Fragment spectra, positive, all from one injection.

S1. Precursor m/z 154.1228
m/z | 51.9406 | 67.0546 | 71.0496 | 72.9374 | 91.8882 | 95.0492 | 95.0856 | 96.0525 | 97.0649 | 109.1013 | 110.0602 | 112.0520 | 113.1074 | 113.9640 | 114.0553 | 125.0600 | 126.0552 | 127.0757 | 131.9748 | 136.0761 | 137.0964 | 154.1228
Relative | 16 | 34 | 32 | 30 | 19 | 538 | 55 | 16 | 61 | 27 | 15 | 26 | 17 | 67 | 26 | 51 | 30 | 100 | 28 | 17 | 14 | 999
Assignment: Composition C9H16NO+; not identified further. RT 273 s.

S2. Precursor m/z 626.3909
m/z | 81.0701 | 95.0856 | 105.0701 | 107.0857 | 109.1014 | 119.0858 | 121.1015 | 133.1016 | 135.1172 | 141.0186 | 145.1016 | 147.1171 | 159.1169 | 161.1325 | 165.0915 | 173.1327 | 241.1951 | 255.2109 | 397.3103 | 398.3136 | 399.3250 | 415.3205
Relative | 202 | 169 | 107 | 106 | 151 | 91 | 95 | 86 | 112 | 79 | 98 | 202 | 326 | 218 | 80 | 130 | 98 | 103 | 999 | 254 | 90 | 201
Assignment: Ion C33H56NO10+, likely [M+NH4]+ of C33H52O10; structure open. Likely class: Steroids and steroid derivatives. RT 265 s.

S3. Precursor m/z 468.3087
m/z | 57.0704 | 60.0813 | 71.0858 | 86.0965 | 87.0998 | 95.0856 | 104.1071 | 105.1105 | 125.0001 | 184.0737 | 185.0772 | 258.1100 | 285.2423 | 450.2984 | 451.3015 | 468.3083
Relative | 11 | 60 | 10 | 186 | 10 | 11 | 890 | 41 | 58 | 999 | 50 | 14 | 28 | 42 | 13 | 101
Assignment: Fragments are those of a lysophosphatidylcholine. Mass fits LPC 14:0, C22H46NO7P, as [M+H]+. The spectrum gives chain length, not branching or attachment site. RT 287 s.

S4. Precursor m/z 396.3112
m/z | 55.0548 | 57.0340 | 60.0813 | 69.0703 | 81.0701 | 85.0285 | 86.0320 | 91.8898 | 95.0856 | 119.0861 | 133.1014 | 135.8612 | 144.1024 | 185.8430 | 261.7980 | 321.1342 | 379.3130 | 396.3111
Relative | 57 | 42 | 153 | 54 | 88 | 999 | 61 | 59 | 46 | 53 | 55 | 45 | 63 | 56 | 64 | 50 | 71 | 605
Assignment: Composition C23H42NO4+; not identified further. Likely class: Fatty Acyls. RT 289 s.

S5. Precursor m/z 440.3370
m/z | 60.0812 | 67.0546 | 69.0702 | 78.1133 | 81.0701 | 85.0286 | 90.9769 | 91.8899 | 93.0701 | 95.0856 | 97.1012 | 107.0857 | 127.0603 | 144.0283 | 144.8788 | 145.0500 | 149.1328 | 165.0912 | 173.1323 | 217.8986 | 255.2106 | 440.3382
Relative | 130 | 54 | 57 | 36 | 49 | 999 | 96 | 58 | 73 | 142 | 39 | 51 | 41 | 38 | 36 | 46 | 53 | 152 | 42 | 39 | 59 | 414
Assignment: Lipid: CAR 18:2;O (C25H45NO5, [M+H]+). Only the carbons, unsaturation and extra oxygens of the chain are known. RT 285 s.

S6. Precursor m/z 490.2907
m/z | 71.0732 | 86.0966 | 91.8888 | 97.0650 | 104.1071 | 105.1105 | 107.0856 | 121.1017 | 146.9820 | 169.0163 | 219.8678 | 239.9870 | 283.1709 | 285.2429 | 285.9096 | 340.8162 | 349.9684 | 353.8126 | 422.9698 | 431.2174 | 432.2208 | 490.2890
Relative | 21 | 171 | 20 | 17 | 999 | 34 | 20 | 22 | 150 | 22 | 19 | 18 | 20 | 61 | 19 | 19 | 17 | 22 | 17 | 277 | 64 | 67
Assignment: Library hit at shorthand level: LPC 14:0 | C22H46NO7P | [M+Na]+. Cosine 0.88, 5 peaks. RT 288 s.

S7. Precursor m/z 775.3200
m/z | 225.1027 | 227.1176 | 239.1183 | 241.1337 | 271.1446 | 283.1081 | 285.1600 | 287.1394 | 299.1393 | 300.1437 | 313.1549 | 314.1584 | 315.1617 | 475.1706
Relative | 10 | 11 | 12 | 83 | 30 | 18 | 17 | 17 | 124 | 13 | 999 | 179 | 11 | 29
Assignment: Composition C40H47N4O12+; not identified further. RT 276 s.

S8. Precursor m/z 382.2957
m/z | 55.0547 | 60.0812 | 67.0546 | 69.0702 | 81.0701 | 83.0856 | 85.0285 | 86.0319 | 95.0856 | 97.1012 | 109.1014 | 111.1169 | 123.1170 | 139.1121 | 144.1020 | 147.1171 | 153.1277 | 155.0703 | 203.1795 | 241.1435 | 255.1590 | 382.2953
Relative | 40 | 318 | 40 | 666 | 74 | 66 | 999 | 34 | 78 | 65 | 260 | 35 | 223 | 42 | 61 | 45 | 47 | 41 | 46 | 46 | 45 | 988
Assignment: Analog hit: CAR 18:2 | [M+H]+ | delta -42.0470 | -C3H6. Formula C22H39NO4, [M+H]+. Probably C3H6 fewer (shorter chain); the site is not known. Treat the relationship as a lead only. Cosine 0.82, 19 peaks. RT 269 s.

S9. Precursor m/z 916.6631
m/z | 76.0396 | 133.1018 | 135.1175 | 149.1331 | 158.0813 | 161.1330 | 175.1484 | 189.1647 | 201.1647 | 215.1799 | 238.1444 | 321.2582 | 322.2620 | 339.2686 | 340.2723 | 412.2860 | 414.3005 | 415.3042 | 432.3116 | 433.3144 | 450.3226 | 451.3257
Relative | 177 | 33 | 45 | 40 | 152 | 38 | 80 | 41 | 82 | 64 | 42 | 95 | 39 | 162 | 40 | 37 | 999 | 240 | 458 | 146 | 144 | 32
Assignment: Composition C52H90N3O10+; not identified further. This ion alone may not settle the call. RT 262 s.

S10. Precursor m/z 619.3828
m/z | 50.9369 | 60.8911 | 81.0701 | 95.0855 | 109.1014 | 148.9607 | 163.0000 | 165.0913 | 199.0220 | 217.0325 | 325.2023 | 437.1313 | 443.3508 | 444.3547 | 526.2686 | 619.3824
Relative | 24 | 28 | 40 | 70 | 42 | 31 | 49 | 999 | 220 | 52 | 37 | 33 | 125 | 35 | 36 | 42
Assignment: Ion C33H56NaO9+, likely [M+Na]+ of C33H56O9; structure open. This ion alone may not settle the call. RT 292 s.

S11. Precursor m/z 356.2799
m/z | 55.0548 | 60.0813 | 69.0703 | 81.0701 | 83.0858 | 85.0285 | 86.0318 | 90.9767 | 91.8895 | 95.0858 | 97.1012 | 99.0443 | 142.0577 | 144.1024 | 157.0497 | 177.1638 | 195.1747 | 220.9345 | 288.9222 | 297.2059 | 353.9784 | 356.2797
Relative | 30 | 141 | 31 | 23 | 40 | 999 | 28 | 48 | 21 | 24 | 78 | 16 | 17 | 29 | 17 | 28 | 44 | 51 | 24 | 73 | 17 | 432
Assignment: Lipid: CAR 13:1 (C20H37NO4, [M+H]+). The chain is known only by its carbons and double bonds. RT 266 s.

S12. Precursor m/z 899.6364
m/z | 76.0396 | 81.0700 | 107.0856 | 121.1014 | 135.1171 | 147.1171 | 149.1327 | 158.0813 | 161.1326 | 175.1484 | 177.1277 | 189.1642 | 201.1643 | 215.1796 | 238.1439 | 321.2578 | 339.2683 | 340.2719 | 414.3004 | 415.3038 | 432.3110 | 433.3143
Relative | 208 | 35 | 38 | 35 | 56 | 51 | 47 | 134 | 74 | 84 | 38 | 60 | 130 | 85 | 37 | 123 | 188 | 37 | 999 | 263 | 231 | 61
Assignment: Composition C52H87N2O10+; not identified further. Likely class: Steroids and steroid derivatives. RT 260 s.
Candidates for C26H43NO5 [2M+H]+, with the chance of each: glycodeoxycholic acid, CC(CCC(=O)NCC(=O)O)C1CCC2C3CCC4CC(O)CCC4(C)C3CC(O)C12C (30%); Glycoursodeoxycholic acid, CC(CCC(=O)NCC(=O)O)C1CCC2C3C(O)CC4CC(O)CCC4(C)C3CCC12C (29%); Glycohyodeoxycholic acid, CC(CCC(=O)NCC(=O)O)C1CCC2C3CC(O)C4CC(O)CCC4(C)C3CCC12C (4%); something else (37%)

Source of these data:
Species: Homo sapiens
Mass spectrometer: Q Exactive
Preparation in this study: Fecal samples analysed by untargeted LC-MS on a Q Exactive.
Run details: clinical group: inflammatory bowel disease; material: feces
Study: IBD Stool Samples Metabolomics
Keywords: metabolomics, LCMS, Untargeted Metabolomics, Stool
